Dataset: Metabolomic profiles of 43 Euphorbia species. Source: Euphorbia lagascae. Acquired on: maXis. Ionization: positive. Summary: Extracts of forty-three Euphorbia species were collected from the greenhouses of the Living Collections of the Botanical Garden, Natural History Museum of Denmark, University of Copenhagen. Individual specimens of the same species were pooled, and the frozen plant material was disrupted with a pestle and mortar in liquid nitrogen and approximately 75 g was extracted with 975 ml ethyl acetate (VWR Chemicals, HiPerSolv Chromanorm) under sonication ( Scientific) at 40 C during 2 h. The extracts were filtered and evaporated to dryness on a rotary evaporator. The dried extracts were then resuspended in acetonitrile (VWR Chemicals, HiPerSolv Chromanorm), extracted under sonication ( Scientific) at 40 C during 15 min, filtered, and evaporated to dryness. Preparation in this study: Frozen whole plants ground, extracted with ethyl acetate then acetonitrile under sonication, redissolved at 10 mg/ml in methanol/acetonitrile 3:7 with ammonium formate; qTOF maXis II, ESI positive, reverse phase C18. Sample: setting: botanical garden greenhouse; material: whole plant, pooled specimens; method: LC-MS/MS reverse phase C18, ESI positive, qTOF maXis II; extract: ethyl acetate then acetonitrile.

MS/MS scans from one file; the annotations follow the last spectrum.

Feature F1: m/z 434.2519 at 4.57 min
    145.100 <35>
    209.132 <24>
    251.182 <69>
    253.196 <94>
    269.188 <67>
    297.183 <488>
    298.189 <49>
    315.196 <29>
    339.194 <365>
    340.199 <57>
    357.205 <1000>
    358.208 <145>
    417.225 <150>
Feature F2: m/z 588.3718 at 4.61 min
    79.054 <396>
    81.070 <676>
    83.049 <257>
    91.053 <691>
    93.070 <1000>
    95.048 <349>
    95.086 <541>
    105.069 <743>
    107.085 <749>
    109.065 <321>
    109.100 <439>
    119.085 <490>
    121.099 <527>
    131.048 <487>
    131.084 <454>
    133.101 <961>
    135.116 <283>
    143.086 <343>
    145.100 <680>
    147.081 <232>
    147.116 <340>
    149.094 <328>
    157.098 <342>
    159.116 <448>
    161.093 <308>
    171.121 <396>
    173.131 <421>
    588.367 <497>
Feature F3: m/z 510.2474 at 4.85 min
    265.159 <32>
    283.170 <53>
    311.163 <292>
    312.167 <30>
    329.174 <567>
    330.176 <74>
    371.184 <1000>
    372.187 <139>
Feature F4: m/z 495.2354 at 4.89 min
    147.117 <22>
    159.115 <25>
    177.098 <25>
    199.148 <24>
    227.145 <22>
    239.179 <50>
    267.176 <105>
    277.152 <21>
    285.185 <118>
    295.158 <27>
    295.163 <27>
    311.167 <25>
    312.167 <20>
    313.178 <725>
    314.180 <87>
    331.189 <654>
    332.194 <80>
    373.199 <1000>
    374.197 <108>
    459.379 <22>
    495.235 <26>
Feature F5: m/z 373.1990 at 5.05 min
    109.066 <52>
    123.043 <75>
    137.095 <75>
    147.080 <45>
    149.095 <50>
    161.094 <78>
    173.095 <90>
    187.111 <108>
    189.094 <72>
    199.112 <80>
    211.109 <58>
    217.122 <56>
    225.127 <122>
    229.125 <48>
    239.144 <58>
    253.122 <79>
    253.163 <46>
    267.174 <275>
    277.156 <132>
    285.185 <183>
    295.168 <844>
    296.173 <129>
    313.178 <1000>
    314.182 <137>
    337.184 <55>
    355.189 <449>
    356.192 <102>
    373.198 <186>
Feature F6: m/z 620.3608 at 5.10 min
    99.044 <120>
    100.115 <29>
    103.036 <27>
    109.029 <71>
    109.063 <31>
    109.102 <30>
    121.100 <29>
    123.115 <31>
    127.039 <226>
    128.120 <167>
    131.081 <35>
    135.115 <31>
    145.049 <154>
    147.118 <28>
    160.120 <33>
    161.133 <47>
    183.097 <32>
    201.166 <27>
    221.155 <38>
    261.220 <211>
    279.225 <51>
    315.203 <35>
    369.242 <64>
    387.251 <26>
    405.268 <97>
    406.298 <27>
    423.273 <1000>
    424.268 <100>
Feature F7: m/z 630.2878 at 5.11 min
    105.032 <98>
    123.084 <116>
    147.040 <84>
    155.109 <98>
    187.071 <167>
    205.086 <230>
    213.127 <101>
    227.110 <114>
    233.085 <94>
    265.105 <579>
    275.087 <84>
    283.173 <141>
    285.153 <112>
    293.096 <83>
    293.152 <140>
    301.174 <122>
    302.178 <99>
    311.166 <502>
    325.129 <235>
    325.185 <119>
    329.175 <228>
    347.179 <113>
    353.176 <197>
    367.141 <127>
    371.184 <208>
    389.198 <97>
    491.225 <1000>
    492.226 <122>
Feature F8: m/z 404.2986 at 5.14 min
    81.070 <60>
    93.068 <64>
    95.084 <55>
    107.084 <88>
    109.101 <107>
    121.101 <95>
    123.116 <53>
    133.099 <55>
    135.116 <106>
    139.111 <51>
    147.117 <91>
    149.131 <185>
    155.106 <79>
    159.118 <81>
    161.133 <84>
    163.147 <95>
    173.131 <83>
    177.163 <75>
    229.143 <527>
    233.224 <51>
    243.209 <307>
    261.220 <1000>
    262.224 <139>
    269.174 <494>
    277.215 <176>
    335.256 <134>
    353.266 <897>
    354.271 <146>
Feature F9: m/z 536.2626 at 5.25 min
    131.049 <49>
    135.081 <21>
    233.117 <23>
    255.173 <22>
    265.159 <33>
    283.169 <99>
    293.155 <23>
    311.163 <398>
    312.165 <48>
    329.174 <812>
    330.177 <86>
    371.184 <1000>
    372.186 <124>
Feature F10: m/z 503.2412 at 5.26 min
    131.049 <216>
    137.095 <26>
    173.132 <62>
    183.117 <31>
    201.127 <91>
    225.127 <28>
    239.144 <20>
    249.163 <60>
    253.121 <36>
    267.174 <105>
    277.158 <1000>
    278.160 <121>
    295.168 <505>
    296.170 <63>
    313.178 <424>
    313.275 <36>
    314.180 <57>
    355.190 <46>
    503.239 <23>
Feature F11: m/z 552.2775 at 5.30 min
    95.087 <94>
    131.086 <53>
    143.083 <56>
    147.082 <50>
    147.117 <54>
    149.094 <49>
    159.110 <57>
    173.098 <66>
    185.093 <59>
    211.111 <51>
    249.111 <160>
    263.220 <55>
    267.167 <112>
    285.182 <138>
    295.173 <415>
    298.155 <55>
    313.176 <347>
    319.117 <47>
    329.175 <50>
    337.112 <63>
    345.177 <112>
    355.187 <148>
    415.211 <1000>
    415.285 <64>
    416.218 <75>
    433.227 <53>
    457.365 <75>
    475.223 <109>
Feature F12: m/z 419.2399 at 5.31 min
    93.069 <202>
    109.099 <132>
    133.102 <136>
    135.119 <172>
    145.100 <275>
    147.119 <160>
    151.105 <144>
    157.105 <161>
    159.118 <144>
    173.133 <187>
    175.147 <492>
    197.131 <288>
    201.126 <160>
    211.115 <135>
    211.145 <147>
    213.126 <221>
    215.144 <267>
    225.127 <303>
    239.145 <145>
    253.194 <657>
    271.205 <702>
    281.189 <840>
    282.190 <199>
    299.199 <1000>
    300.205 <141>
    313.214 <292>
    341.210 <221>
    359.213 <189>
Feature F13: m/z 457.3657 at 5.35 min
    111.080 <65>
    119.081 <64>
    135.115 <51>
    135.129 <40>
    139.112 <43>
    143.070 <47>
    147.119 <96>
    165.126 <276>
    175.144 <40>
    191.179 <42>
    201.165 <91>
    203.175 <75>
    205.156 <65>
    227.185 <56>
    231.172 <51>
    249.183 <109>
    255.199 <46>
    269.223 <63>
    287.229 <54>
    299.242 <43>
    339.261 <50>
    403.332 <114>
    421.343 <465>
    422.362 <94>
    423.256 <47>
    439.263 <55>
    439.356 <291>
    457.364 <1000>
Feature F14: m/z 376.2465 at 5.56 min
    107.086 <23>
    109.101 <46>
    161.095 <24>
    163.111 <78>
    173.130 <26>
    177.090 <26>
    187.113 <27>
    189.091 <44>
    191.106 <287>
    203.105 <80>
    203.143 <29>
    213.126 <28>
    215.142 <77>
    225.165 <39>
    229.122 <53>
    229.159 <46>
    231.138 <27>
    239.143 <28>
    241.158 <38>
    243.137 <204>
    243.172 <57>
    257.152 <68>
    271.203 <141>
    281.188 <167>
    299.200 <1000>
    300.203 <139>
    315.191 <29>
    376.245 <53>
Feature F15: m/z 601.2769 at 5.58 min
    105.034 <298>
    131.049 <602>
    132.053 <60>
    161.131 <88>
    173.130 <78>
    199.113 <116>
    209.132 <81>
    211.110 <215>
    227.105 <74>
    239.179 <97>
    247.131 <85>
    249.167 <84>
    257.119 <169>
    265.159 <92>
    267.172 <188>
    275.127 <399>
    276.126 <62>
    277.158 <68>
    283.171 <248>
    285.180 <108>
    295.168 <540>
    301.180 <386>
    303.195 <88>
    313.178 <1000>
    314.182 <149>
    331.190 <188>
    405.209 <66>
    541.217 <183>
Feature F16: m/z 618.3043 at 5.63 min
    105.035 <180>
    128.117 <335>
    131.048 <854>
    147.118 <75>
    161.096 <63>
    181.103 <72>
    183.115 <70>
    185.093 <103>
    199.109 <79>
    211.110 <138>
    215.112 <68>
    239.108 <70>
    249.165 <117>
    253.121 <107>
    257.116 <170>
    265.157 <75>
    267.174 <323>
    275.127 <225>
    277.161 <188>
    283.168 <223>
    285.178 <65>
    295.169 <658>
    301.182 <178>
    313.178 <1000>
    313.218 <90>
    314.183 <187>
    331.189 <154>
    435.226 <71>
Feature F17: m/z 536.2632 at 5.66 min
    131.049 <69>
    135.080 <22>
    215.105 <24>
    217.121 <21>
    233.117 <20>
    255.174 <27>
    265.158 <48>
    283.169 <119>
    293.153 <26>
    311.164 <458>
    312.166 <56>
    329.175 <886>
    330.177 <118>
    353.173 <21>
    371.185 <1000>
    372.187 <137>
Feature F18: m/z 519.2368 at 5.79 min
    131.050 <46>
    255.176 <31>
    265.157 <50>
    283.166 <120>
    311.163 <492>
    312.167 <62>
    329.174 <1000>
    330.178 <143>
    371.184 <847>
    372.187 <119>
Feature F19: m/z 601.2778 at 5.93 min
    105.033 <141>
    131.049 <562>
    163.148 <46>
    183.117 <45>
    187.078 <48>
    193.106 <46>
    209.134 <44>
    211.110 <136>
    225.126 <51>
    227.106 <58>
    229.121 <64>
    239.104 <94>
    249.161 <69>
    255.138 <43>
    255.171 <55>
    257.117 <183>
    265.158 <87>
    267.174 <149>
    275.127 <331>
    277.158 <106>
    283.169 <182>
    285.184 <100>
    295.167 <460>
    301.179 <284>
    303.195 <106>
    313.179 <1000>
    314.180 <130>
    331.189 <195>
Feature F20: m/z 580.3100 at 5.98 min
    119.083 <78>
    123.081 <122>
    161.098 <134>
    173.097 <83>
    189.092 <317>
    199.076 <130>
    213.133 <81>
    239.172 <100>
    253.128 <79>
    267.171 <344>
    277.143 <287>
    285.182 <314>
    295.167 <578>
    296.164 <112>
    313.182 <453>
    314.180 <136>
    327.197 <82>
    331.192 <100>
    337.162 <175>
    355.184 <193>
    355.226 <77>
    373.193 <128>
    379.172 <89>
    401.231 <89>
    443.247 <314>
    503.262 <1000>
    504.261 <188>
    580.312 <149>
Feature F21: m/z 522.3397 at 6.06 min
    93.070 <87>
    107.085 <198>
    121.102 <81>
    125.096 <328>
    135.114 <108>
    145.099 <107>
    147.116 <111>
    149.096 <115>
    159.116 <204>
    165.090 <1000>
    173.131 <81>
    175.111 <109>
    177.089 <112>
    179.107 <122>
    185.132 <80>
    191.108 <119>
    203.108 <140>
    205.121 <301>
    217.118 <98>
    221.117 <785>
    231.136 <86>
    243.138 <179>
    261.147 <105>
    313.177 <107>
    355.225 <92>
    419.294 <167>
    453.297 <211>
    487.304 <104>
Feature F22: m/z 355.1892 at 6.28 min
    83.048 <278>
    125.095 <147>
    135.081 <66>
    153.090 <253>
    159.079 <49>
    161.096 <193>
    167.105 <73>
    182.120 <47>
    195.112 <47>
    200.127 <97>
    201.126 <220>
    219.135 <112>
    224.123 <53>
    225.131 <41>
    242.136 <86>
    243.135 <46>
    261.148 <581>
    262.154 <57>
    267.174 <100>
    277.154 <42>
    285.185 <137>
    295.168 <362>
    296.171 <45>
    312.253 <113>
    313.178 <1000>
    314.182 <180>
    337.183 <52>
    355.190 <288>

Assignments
F1 (434.2519): Fragment formulas: 417.225 C24H33O6+, 357.205 C22H29O4+, 339.194 C22H27O3+, 297.183 C20H25O2+. Ion C24H36NO6+, likely [M+NH4]+ of C24H32O6; structure open. Class: Prenol lipids. Confidence 0.99.
F2 (588.3718): Ion C30H54NO10+, likely [M+NH4]+ of C30H50O10; structure open. Confidence 0.91.
F3 (510.2474): Assigned ions: 371.184 C22H27O5+, 329.174 C20H25O4+, 311.163 C20H23O3+. Ion C29H36NO7+, likely [M+NH4]+ of C29H32O7; structure open. Confidence 0.97.
Structure candidates for C29H32O7 [M+NH4]+, most likely first: Anthoptilide D, CC(=O)OC1C(=O)C=C(C)C2CC3=C(C)C(=O)OC3C=C(C)CCC(OC(=O)c3ccccc3)C21C, p=0.25; other, p=0.75
F4 (495.2354): The ion is C29H35O7+. Confidence 0.96.
F5 (373.1990): Fragment formulas: 355.189 C22H27O4+, 313.178 C20H25O3+, 295.168 C20H23O2+, 267.174 C19H23O+. The ion is C22H29O5+. Confidence 1.00.
F6 (620.3608): Assigned ions: 424.268 C23H38NO6+, 261.220 C18H29O+, 99.044 C5H7O2+. The ion is C30H54NO12+. Confidence 1.00.
F7 (630.2878): The ion is C33H44NO11+. Class: Prenol lipids.
F8 (404.2986): Ion C21H42NO6+, likely [M+NH4]+ of C21H38O6; structure open.
F9 (536.2626): Assigned ions: 371.184 C22H27O5+, 311.163 C20H23O3+. The ion is C31H38NO7+. Confidence 0.96.
F10 (503.2412): Fragments: 313.178 C20H25O3+, 295.168 C20H23O2+, 277.158 C20H21O+. The ion is C31H35O6+. Confidence 0.94.
F11 (552.2775): Main product ions: 355.187 C22H27O4+, 313.176 C20H25O3+, 295.173 C13H27O7+, 249.111 C14H17O4+. The ion is C28H42NO10+. Confidence 0.92.
F12 (419.2399): Peaks explained: 313.214 C21H29O2+, 299.199 C20H27O2+, 281.189 C20H25O+, 271.205 C19H27O+, 253.194 C19H25+, 175.147 C13H19+. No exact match. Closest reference: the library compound, CC(=O)OC1CCC2(C)C(=CCC3C2CCC2(C)C3CC3OC32C(C)OC(C)=O)C1 ([M+H]+ 417.2636), shifted by +1.9793 (+O -CH2). So [M+H]+ of C24H34O6. Treat the relationship as a lead only.
F13 (457.3657): The ion is C30H49O3+.
F14 (376.2465): Main product ions: 299.200 C20H27O2+, 281.188 C20H25O+, 243.137 C16H19O2+, 191.106 C12H15O2+. Ion C22H34NO4+, likely [M+NH4]+ of C22H30O4; structure open. Confidence 0.99.
F15 (601.2769): Assigned ions: 331.190 C20H27O4+, 313.178 C20H25O3+, 295.168 C20H23O2+, 267.172 C19H23O+, 211.110 C15H15O+, 131.049 C9H7O+. Ion C36H41O8+, likely [M+H]+ of C36H40O8; structure open. Class: Prenol lipids. Confidence 0.91.
F16 (618.3043): Ion C36H44NO8+, likely [M+NH4]+ of C36H40O8; structure open.
F17 (536.2632): The ion is C31H38NO7+.
F18 (519.2368): The ion is C31H35O7+. This ion alone may not settle the call.
F19 (601.2778): Ion C36H41O8+, likely [M+H]+ of C36H40O8; structure open.
F20 (580.3100): The ion is C30H46NO10+. Class: Prenol lipids.
F21 (522.3397): Assigned ions: 221.117 C13H17O3+, 205.121 C13H17O2+, 165.090 C10H13O2+, 125.096 C8H13O+. Ion C29H48NO7+, likely [M+NH4]+ of C29H44O7; structure open. Confidence 0.96.
F22 (355.1892): The ion is C22H27O4+.
